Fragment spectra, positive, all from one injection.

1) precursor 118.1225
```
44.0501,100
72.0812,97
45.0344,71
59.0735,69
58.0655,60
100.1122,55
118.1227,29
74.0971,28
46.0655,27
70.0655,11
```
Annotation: [M+H]+ of N,N-Diethylethanolamine (C6H15NO); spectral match. CCN(CC)CCO. (Organonitrogen compounds). It comes off at 118.8 min.
Peak assignments: 44.0501 = C2H6N+ (loss of C4H10O); 45.0344 = C2H5O+ (loss of C4H11N); 46.0655 = C2H8N+ (loss of C4H8O); 58.0655 = C3H8N+ (loss of C3H8O); 70.0655 = C4H8N+ (loss of C2H8O); 72.0812 = C4H10N+ (loss of C2H6O); 74.0971 = C4H12N+ (loss of C2H4O); 100.1122 = C6H14N+ (loss of H2O); 118.1227 = C6H16NO+ (precursor)

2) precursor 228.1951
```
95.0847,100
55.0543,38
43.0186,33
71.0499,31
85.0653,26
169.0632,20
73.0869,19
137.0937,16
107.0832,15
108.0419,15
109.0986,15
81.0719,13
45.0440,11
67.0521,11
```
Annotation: Composition C13H26NO2+; not identified further. It comes off at 118.8 min.
Peak assignments: 43.0186 = C2H3O+; 55.0543 = C4H7+; 71.0499 = C4H7O+; 85.0653 = C5H9O+; 95.0847 = C7H11+

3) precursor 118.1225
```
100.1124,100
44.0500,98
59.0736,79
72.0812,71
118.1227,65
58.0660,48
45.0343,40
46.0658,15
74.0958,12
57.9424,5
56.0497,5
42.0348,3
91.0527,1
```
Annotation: [M+H]+, C6H15NO, CCN(CC)CCO, N,N-Diethylethanolamine [level 2]. It comes off at 118.8 min.
Peak assignments: 44.0500 = C2H6N+ (loss of C4H10O); 45.0343 = C2H5O+ (loss of C4H11N); 46.0658 = C2H8N+ (loss of C4H8O); 56.0497 = C3H6N+ (loss of C3H10O); 58.0660 = C3H8N+ (loss of C3H8O); 72.0812 = C4H10N+ (loss of C2H6O); 74.0958 = C4H12N+ (loss of C2H4O); 100.1124 = C6H14N+ (loss of H2O); 118.1227 = C6H16NO+ (precursor)

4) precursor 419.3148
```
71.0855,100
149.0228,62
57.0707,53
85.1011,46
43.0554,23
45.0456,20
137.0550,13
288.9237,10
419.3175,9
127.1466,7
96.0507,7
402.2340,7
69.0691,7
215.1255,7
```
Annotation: Putatively Bis(3,5,5-trimethylhexyl) phthalate (C26H42O4, [M+H]+): CC(CCOC(=O)c1ccccc1C(=O)OCCC(C)CC(C)(C)C)CC(C)(C)C Could also be Maxacalcitol (C=C1C(=CC=C2CCCC3(C)C2CCC3C(C)OCCC(C)(C)O)CC(O)CC1O). It comes off at 118.9 min.
Peak assignments: 57.0707 = C4H9+; 71.0855 = C5H11+; 85.1011 = C6H13+; 149.0228 = C8H5O3+; 419.3175 = C26H43O4+ (precursor)

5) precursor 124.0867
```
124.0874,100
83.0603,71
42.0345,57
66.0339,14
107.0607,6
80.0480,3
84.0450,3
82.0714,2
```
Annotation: Composition C6H10N3+; not identified further. Possibly formed in the source. It comes off at 119.0 min.
Peak assignments: 42.0345 = C2H4N+ (loss of C4H6N2); 66.0339 = C4H4N+ (loss of C2H6N2); 83.0603 = C4H7N2+ (loss of C2H3N); 107.0607 = C6H7N2+ (loss of NH3); 124.0874 = C6H10N3+ (precursor)

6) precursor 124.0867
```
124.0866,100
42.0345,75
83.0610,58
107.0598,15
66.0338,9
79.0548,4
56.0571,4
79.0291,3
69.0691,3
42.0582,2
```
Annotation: Composition C6H10N3+; not identified further. Possibly formed in the source. It comes off at 119.0 min.
Peak assignments: 42.0345 = C2H4N+ (loss of C4H6N2); 66.0338 = C4H4N+ (loss of C2H6N2); 79.0291 = C4H3N2+ (loss of C2H7N); 83.0610 = C4H7N2+ (loss of C2H3N); 107.0598 = C6H7N2+ (loss of NH3); 124.0866 = C6H10N3+ (precursor)

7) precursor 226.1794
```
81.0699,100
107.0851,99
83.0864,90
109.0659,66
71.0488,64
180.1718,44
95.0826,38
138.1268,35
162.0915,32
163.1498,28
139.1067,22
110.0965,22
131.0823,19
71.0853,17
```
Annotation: Composition C13H24NO2+; not identified further. It comes off at 119.0 min.
Peak assignments: 71.0488 = C4H7O+; 71.0853 = C5H11+; 81.0699 = C6H9+; 83.0864 = C6H11+; 107.0851 = C8H11+; 110.0965 = C7H12N+; 138.1268 = C9H16N+ (loss of C4H8O2)

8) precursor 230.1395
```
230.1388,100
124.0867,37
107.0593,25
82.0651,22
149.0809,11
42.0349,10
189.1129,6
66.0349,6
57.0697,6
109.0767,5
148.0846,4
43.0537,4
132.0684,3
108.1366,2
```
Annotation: Composition C12H16N5+; not identified further. Likely class: Diazines. It comes off at 119.0 min.
Peak assignments: 42.0349 = C2H4N+; 43.0537 = C3H7+; 57.0697 = C4H9+; 82.0651 = C5H8N+; 107.0593 = C6H7N2+; 109.0767 = C6H9N2+; 124.0867 = C6H10N3+; 189.1129 = C10H13N4+ (loss of C2H3N); 230.1388 = C12H16N5+ (precursor)

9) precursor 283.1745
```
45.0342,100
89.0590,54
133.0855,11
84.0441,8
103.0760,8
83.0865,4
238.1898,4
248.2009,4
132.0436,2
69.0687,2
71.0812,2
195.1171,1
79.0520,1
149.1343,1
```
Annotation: [M+H]+ of C12H26O7: Hexaethylene glycol, OCCOCCOCCOCCOCCOCCO, or an isomer much like it. Likely class: Organooxygen compounds. It comes off at 119.2 min.
Peak assignments: 45.0342 = C2H5O+; 83.0865 = C6H11+; 89.0590 = C4H9O2+; 103.0760 = C5H11O2+; 133.0855 = C6H13O3+
Chance of each structure for C12H26O7 [M+H]+: 0.47 Hexaethylene glycol, OCCOCCOCCOCCOCCOCCO; 0.53 none of these

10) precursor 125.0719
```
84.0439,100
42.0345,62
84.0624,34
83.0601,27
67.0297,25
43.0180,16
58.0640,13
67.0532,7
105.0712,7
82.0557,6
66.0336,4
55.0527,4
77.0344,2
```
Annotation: Composition C6H9N2O+; not identified further. It comes off at 119.3 min.
Peak assignments: 42.0345 = C2H4N+ (loss of C4H5NO); 43.0180 = C2H3O+ (loss of C4H6N2); 66.0336 = C4H4N+ (loss of C2H5NO); 67.0297 = C3H3N2+ (loss of C3H6O); 67.0532 = C5H7+ (loss of CH2N2O); 83.0601 = C4H7N2+ (loss of C2H2O); 84.0439 = C4H6NO+ (loss of C2H3N)

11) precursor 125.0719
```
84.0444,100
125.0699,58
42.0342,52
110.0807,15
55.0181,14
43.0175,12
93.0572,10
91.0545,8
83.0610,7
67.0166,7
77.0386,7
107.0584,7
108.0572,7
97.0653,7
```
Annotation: Composition C6H9N2O+; not identified further. It comes off at 119.3 min.
Peak assignments: 42.0342 = C2H4N+ (loss of C4H5NO); 43.0175 = C2H3O+ (loss of C4H6N2); 55.0181 = C3H3O+ (loss of C3H6N2); 83.0610 = C4H7N2+ (loss of C2H2O); 84.0444 = C4H6NO+ (loss of C2H3N); 125.0699 = C6H9N2O+ (precursor)

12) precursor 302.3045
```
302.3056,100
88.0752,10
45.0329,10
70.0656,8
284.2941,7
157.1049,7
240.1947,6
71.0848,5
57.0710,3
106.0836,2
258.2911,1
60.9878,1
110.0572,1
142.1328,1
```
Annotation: Ion C18H40NO2+, likely [M+H]+ of C18H39NO2; structure open. It comes off at 119.5 min.
Peak assignments: 45.0329 = C2H5O+; 70.0656 = C4H8N+; 71.0848 = C5H11+; 88.0752 = C4H10NO+; 284.2941 = C18H38NO+ (loss of H2O); 302.3056 = C18H40NO2+ (precursor)
Chance of each structure: 0.36 2,2'-(Tetradecylimino)diethanol, CCCCCCCCCCCCCCN(CCO)CCO as [M+H]+; 0.28 stearic acid, CCCCCCCCCCCCCCCCCC(=O)O as [M+NH4]+; 0.36 none of these

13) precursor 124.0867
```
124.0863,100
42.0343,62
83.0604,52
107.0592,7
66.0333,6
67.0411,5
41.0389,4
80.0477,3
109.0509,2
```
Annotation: Composition C6H10N3+; not identified further. It comes off at 119.5 min.
Peak assignments: 41.0389 = C3H5+ (loss of C3H5N3); 42.0343 = C2H4N+ (loss of C4H6N2); 66.0333 = C4H4N+ (loss of C2H6N2); 83.0604 = C4H7N2+ (loss of C2H3N); 124.0863 = C6H10N3+ (precursor)

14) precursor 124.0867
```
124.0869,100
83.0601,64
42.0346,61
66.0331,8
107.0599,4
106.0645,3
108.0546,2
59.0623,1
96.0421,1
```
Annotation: Composition C6H10N3+; not identified further. Possibly formed in the source. It comes off at 119.6 min.
Peak assignments: 42.0346 = C2H4N+ (loss of C4H6N2); 66.0331 = C4H4N+ (loss of C2H6N2); 83.0601 = C4H7N2+ (loss of C2H3N); 107.0599 = C6H7N2+ (loss of NH3); 124.0869 = C6H10N3+ (precursor)

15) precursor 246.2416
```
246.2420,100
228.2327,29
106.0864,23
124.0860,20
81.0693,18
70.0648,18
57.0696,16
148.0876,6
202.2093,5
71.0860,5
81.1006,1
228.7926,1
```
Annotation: Ion C14H32NO2+, likely [M+H]+ of C14H31NO2; structure open. It comes off at 119.6 min.
Peak assignments: 57.0696 = C4H9+; 70.0648 = C4H8N+; 71.0860 = C5H11+; 81.0693 = C6H9+; 106.0864 = C4H12NO2+; 228.2327 = C14H30NO+ (loss of H2O); 246.2420 = C14H32NO2+ (precursor)
Chance of each structure: 0.42 2-[decyl(2-hydroxyethyl)amino]ethanol, CCCCCCCCCCN(CCO)CCO as [M+H]+; 0.04 Myristic acid, CCCCCCCCCCCCCC(=O)O as [M+NH4]+; 0.54 none of these

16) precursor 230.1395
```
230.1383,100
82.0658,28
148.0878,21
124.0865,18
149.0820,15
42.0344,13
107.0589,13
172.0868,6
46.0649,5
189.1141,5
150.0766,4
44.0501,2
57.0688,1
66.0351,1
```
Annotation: Composition C12H16N5+; not identified further. Likely class: Diazines. It comes off at 119.6 min.
Peak assignments: 42.0344 = C2H4N+; 44.0501 = C2H6N+; 46.0649 = C2H8N+; 82.0658 = C5H8N+; 124.0865 = C6H10N3+; 148.0878 = C8H10N3+ (loss of C4H6N2); 149.0820 = C7H9N4+ (loss of C5H7N); 150.0766 = C6H8N5+ (loss of C6H8); 172.0868 = C10H10N3+ (loss of C2H6N2); 189.1141 = C10H13N4+ (loss of C2H3N); 230.1383 = C12H16N5+ (precursor)

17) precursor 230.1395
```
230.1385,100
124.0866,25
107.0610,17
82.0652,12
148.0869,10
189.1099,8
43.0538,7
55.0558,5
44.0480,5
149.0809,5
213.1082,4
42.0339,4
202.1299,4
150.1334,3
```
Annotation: Composition C12H16N5+; not identified further. Likely class: Diazines. It comes off at 119.6 min.
Peak assignments: 42.0339 = C2H4N+; 43.0538 = C3H7+; 82.0652 = C5H8N+; 107.0610 = C6H7N2+; 124.0866 = C6H10N3+; 148.0869 = C8H10N3+ (loss of C4H6N2); 230.1385 = C12H16N5+ (precursor)

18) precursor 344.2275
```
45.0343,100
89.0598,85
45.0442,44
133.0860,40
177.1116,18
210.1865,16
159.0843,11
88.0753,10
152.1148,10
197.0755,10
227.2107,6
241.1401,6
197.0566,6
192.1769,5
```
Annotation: heptaethylene glycol, OCCOCCOCCOCCOCCOCCOCCO; C14H30O8, [M+NH4]+. No standard was run. Likely class: Organooxygen compounds. It comes off at 119.7 min.
Peak assignments: 45.0343 = C2H5O+; 89.0598 = C4H9O2+ (*CCOCCO); 133.0860 = C6H13O3+ (*CCOCCOCCO); 177.1116 = C8H17O4+ (*CCOCCOCCOCCO); 210.1865 = C13H24NO+
Chance of each structure for C14H30O8 [M+NH4]+: 0.94 heptaethylene glycol, OCCOCCOCCOCCOCCOCCOCCO; 0.06 none of these

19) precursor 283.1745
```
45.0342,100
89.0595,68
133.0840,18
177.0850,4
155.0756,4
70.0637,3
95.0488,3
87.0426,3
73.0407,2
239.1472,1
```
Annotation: [M+H]+ of C12H26O7: Hexaethylene glycol, OCCOCCOCCOCCOCCOCCO, or an isomer much like it. Likely class: Organooxygen compounds. It comes off at 119.8 min.
Peak assignments: 45.0342 = C2H5O+; 89.0595 = C4H9O2+
Chance of each structure for C12H26O7 [M+H]+: 0.48 Hexaethylene glycol, OCCOCCOCCOCCOCCOCCO; 0.52 none of these

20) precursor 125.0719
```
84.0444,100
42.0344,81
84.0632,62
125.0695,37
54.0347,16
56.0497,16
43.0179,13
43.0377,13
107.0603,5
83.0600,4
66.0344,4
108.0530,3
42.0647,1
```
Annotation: Composition C6H9N2O+; not identified further. It comes off at 119.9 min.
Peak assignments: 42.0344 = C2H4N+ (loss of C4H5NO); 43.0179 = C2H3O+ (loss of C4H6N2); 54.0347 = C3H4N+ (loss of C3H5NO); 56.0497 = C3H6N+ (loss of C3H3NO); 83.0600 = C4H7N2+ (loss of C2H2O); 84.0444 = C4H6NO+ (loss of C2H3N); 107.0603 = C6H7N2+ (loss of H2O); 125.0695 = C6H9N2O+ (precursor)

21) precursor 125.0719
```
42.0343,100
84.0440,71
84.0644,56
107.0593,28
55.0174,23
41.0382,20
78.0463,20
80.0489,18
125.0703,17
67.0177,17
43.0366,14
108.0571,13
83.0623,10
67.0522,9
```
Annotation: Composition C6H9N2O+; not identified further. It comes off at 119.9 min.
Peak assignments: 41.0382 = C3H5+ (loss of C3H4N2O); 42.0343 = C2H4N+ (loss of C4H5NO); 55.0174 = C3H3O+ (loss of C3H6N2); 67.0177 = C4H3O+ (loss of C2H6N2); 80.0489 = C5H6N+ (loss of CH3NO); 84.0440 = C4H6NO+ (loss of C2H3N); 107.0593 = C6H7N2+ (loss of H2O); 125.0703 = C6H9N2O+ (precursor)

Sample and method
Sample origin: Homo sapiens
Instrument: 6545 Q-TOF LC/MS
Sample: dose: 15 uL injection
Dataset: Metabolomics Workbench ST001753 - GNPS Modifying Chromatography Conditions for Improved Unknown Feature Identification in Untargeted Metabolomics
Tags: GNPS
